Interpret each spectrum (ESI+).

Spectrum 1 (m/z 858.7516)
95.085 190 C7H11+
109.101 128 C8H13+
123.116 101 C9H15+
163.149 68
223.760 57
225.225 89
263.238 74 C18H31O+
291.924 54
341.385 55
386.835 62
417.441 55
561.487 999 C36H65O4+
599.500 499 C39H67O4+
830.289 55
-> Lipid: TG 51:4 (C54H96O6, [M+NH4]+). Eluted at 26.9 min.

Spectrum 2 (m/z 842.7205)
95.085 523 C7H11+
109.101 399 C8H13+
121.101 333 C9H13+
133.101 235 C10H13+
135.117 279 C10H15+
203.179 248 C15H23+
521.456 999 C33H61O4+
543.440 221 C35H59O4+
545.456 372 C35H61O4+
547.472 419 C35H63O4+
549.487 460 C35H65O4+
569.457 278 C37H61O4+
571.473 270 C37H63O4+
597.487 302 C39H65O4+
-> triacylglycerol; TG 50:5; C53H92O6; [M+NH4]+. Sum composition; the individual chains are not resolved. Eluted at 26.3 min.

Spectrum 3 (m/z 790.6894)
95.085 482 C7H11+
109.101 275 C8H13+
121.101 222 C9H13+
135.117 209 C10H15+
261.222 183 C18H29O+
491.409 817 C31H55O4+
493.424 999 C31H57O4+
495.441 958 C31H59O4+
517.424 531 C33H57O4+
545.456 359 C35H61O4+
573.486 434 C37H65O4+
575.502 191 C37H67O4+
601.517 431 C39H69O4+ (loss of C10H23NO2)
603.532 191 C39H71O4+ (loss of C10H21NO2)
-> [M+NH4]+ of TG 46:3, C49H88O6 (rule-based lipid annotation). Only the total of carbons and double bonds is known. Eluted at 26.1 min.

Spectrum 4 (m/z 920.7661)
287.343 35
337.351 52
573.524 58 C38H69O3+
599.548 999
600.431 164
601.446 65 C37H61O6+
621.561 38
623.492 372 C40H65NO4+•
624.458 68
625.468 41
649.510 42
885.714 65
903.805 807
904.688 161
-> Composition C59H102NO6+; not identified further. Likely class: Glycerolipids. Eluted at 26.5 min.

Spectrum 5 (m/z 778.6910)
95.085 319 C7H11+
109.101 154 C8H13+
123.117 146 C9H15+
479.408 313 C30H55O4+
481.425 999 C30H57O4+
491.410 112 C31H55O4+
493.428 109
505.424 252 C32H57O4+
519.440 342 C33H59O4+
533.453 121
547.466 108
561.486 267 C36H65O4+
575.501 243 C37H67O4+
589.518 189 C38H69O4+ (loss of C10H23NO2)
-> Level 3: TG 45:2 | C48H88O6 | [M+NH4]+. Only the total of carbons and double bonds is known. Eluted at 26.2 min.

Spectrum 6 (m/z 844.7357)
261.245 38
523.504 31
545.508 178
547.484 244
549.481 632
571.480 292
573.475 206 C36H63NO4+•
575.517 123
577.519 34
599.538 223 C40H71O3+
601.518 81 C39H69O4+
603.539 79
809.727 176 C53H95NO4+•
827.712 999 C53H95O6+ (loss of NH3)
-> Composition C53H98NO6+; not identified further. Eluted at 26.8 min.

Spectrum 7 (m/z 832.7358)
95.085 288 C7H11+
109.101 187 C8H13+
121.100 110 C9H13+
123.117 149 C9H15+
263.238 152 C18H31O+
533.455 294 C34H61O4+
535.471 999 C34H63O4+
537.489 112 C34H65O4+
547.470 228 C35H63O4+
559.470 199 C36H63O4+
561.489 334 C36H65O4+
573.487 383 C37H65O4+
587.503 343 C38H67O4+
601.520 188 C39H69O4+
-> Lipid: TG 49:3 (C52H94O6, [M+NH4]+). Sum composition; the individual chains are not resolved. Eluted at 26.8 min.

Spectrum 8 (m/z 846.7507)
95.085 173 C7H11+
97.101 79 C7H13+
109.101 110 C8H13+
121.101 123 C9H13+
123.117 99 C9H15+
135.117 116 C10H15+
237.221 122 C16H29O+
265.252 120 C18H33O+
547.471 999 C35H63O4+
549.487 331 C35H65O4+
573.489 67 C37H65O4+
575.503 663 C37H67O4+
601.520 193 C39H69O4+
603.534 138 C39H71O4+
-> [M+NH4]+ of TG 50:3, C53H96O6 (rule-based lipid annotation). Eluted at 27.0 min.

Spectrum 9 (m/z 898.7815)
95.085 185 C7H11+
107.085 40
109.101 122 C8H13+
121.101 84 C9H13+
123.117 87 C9H15+
135.116 83 C10H15+
137.132 47 C10H17+
149.133 62 C11H17+
161.132 41 C12H17+
245.226 43 C18H29+
263.237 147 C18H31O+
265.252 82 C18H33O+
599.503 503 C39H67O4+
601.518 999 C39H69O4+
-> Level 3: TG 54:5 | C57H100O6 | [M+NH4]+. Only the total of carbons and double bonds is known. Eluted at 27.1 min.

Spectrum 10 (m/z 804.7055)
95.085 319 C7H11+
109.101 211 C8H13+
121.101 131 C9H13+
135.117 117 C10H15+
263.237 132 C18H31O+
505.425 463 C32H57O4+
507.440 999 C32H59O4+
509.457 124 C32H61O4+
519.441 246 C33H59O4+
545.456 184 C35H61O4+
559.471 112 C36H63O4+
561.487 152 C36H65O4+
587.503 215 C38H67O4+
601.519 332 C39H69O4+
-> Lipid: TG 47:3 (C50H90O6, [M+NH4]+). Eluted at 26.2 min.

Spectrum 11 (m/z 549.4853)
95.085 679 C7H11+
97.101 276 C7H13+
107.085 96 C8H11+
109.101 485 C8H13+
111.117 165 C8H15+
121.101 294 C9H13+
123.117 277 C9H15+
135.117 306 C10H15+
137.132 155 C10H17+
149.132 147 C11H17+
211.206 144 C14H27O+
237.222 116 C16H29O+
265.253 127 C18H33O+
549.487 999 C35H65O4+ precursor
-> Composition C35H65O4+; not identified further. Eluted at 27.1 min.

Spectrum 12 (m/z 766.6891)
95.085 238 C7H11+
97.101 88 C7H13+
109.101 155 C8H13+
155.143 147 C10H19O+
239.237 97 C16H31O+
265.252 143 C18H33O+
465.394 217 C29H53O4+
467.409 999 C29H55O4+
493.425 814 C31H57O4+
495.441 106 C31H59O4+
521.456 198 C33H61O4+
549.488 158 C35H65O4+
577.518 552 C37H69O4+ (loss of C10H23NO2)
605.550 116 C39H73O4+ (loss of C8H19NO2)
-> [M+NH4]+ of TG 44:1, C47H88O6 (rule-based lipid annotation). Eluted at 26.5 min.

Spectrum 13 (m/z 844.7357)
95.085 191 C7H11+
97.101 90 C7H13+
109.101 159 C8H13+
121.101 183 C9H13+
123.117 112 C9H15+
135.117 160 C10H15+
149.132 93 C11H17+
209.190 69 C14H25O+
237.221 150 C16H29O+
263.237 144 C18H31O+
545.456 414 C35H61O4+
547.471 999 C35H63O4+
573.487 899 C37H65O4+
601.518 377 C39H69O4+
-> [M+NH4]+ of TG 50:4, C53H94O6 (rule-based lipid annotation). Eluted at 26.5 min.

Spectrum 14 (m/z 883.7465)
93.069 394 C7H9+
95.085 999 C7H11+
107.084 307
109.101 418 C8H13+
121.100 375 C9H13+
138.915 312
238.179 265 C14H24NO2+
289.214 319
337.275 395 C21H37O3+
586.489 750
600.291 292
600.494 489
639.448 271
700.405 265
-> Composition C55H99N2O6+; not identified further. Another ion of the same compound would help confirm this. Eluted at 26.2 min.

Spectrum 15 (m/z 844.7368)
95.085 365 C7H11+
105.070 122 C8H9+
109.101 183 C8H13+
119.085 165 C9H11+
203.179 196 C15H23+
285.242 207 C17H33O3+
313.274 287 C19H37O3+
523.471 999 C33H63O4+
545.455 117 C35H61O4+
547.466 170
551.501 180 C35H67O4+
571.470 386 C37H63O4+
577.517 362 C37H69O4+
599.499 211
-> Lipid: TG 50:4 (C53H94O6, [M+NH4]+). Eluted at 26.9 min.

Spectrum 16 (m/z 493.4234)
95.085 701 C7H11+
97.101 198 C7H13+
107.085 79 C8H11+
109.101 268 C8H13+
111.117 99 C8H15+
121.101 272 C9H13+
123.117 116 C9H15+
135.117 251 C10H15+
137.132 188 C10H17+
149.132 124 C11H17+
155.143 440 C10H19O+
247.242 91 C18H31+
265.252 173 C18H33O+
493.425 999 C31H57O4+ precursor
-> Composition C31H57O4+; not identified further. Likely class: Glycerolipids. Co-elutes with scan 12, which gives this ion as a fragment: possibly formed in the source. Eluted at 26.5 min.

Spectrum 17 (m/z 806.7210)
95.085 229 C7H11+
109.101 186 C8H13+
123.117 119 C9H15+
211.205 80 C14H27O+
263.237 115 C18H31O+
507.440 188 C32H59O4+
509.456 999 C32H61O4+
519.440 106 C33H59O4+
521.456 74 C33H61O4+
533.456 245 C34H61O4+
547.471 486 C35H63O4+
561.488 498 C36H65O4+
575.503 206 C37H67O4+
589.519 120 C38H69O4+
-> [M+NH4]+ of TG 47:2, C50H92O6 (rule-based lipid annotation). Only the total of carbons and double bonds is known. Eluted at 26.8 min.

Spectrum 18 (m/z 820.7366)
95.085 161 C7H11+
121.101 85 C9H13+
135.117 74 C10H15+
237.222 59 C16H29O+
247.242 68 C18H31+
265.252 194 C18H33O+
521.456 999 C33H61O4+
523.481 69
547.475 159
549.488 391 C35H65O4+
575.503 394 C37H67O4+
577.529 64
603.534 262 C39H71O4+
797.918 57
-> triacylglycerol; TG 48:2; C51H94O6; [M+NH4]+. Eluted at 26.9 min.

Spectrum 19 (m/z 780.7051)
95.085 358 C7H11+
109.101 244 C8H13+
265.252 150 C18H33O+
481.425 999 C30H57O4+
493.424 200 C31H57O4+
495.441 219 C31H59O4+
507.440 548 C32H59O4+
509.455 154 C32H61O4+
521.456 434 C33H61O4+
535.472 303 C34H63O4+
549.487 139 C35H65O4+
563.503 431 C36H67O4+
577.518 244 C37H69O4+
591.534 189 C38H71O4+ (loss of C10H23NO2)
-> triacylglycerol; TG 45:1; C48H90O6; [M+NH4]+. Only the total of carbons and double bonds is known. Eluted at 26.7 min.

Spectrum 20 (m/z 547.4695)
95.085 198 C7H11+
97.101 49 C7H13+
109.101 154 C8H13+
111.117 42 C8H15+
121.101 57 C9H13+
123.117 105 C9H15+
135.117 49 C10H15+
137.133 64 C10H17+
149.133 38 C11H17+
163.148 30 C12H19+
211.206 123 C14H27O+
245.227 45 C18H29+
263.237 133 C18H31O+
547.472 999 C35H63O4+ precursor
-> Composition C35H63O4+; not identified further. Eluted at 27.1 min.

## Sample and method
Sample origin: Homo sapiens
Method: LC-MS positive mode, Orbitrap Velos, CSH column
Extract: modified Folch chloroform/methanol
Material: plasma
Study: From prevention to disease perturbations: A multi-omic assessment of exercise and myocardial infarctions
